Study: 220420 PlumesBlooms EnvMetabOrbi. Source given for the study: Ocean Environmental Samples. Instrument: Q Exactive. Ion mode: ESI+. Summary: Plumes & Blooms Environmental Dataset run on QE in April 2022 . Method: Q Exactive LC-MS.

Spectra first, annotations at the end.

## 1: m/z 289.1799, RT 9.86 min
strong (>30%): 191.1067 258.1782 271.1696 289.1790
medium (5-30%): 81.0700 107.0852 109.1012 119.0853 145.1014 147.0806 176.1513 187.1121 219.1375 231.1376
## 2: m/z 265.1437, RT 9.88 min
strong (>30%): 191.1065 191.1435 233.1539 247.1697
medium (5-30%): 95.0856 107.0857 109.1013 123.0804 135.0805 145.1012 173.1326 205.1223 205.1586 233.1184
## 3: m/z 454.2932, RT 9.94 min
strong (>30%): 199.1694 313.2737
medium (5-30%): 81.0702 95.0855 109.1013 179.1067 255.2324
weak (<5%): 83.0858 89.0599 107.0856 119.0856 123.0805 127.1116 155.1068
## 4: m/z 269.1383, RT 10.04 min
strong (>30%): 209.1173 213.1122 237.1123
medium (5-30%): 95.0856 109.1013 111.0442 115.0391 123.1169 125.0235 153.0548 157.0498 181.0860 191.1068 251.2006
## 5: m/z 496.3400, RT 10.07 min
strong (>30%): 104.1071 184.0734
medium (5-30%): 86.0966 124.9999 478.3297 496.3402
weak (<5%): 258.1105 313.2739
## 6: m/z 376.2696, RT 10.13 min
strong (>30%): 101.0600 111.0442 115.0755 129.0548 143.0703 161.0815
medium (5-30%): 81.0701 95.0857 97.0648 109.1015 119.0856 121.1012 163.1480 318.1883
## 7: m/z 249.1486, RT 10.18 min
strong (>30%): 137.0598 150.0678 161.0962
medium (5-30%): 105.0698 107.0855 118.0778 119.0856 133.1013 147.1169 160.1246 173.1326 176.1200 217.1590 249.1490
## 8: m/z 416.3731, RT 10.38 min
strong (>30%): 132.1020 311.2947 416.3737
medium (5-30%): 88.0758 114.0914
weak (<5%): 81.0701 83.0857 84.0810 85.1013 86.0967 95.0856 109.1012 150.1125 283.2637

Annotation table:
1 (289.1799): Fragments: 271.1696 C18H23O2+, 231.1376 C15H19O2+, 191.1067 C12H15O2+, 187.1121 C13H15O+, 147.0806 C10H11O+, 107.0852 C8H11+. The ion is C18H25O3+.
Candidates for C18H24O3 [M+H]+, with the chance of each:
- CC(C=CC1(O)C(C)=C(C2CC2)C(=O)CC1(C)C)=CC=O: 0.08
- CC(=O)C=CC=C(C)C=CC1=C(C)C(=O)C(O)CC1(C)C: 0.05
- CC(=O)CCC1(C)C(=O)CCC2(C)c3cocc3CCC12: 0.04
- not listed: 0.83
2 (265.1437): Likely formula C15H20O4 ([M+H]+, ion C15H21O4+).
3 (454.2932): Assigned ions: 313.2737 C19H37O3+, 199.1694 C12H23O2+, 95.0855 C7H11+. Lipid: LPE 16:0 (C21H44NO7P, [M+H]+). The spectrum gives chain length, not branching or attachment site.
4 (269.1383): Assigned ions: 237.1123 C13H17O4+, 209.1173 C12H17O3+. The ion is C14H21O5+.
5 (496.3400): Main product ions: 478.3297 C24H49NO6P+, 184.0734 C5H15NO4P+, 104.1071 C5H14NO+, 86.0966 C5H12N+. [M+H]+ of LPC 16:0, C24H50NO7P (rule-based lipid annotation). Branching and the place of the chain on the backbone are not determined.
6 (376.2696): Likely formula C19H34O6 ([M+NH4]+, ion C19H38NO6+). Likely class: Fatty Acyls.
7 (249.1486): Fragments: 161.0962 C11H13O+, 137.0598 C8H9O2+, 133.1013 C10H13+, 107.0855 C8H11+. The ion is C15H21O3+.
8 (416.3731): The ion is C24H50NO4+. Likely class: Fatty Acyls.
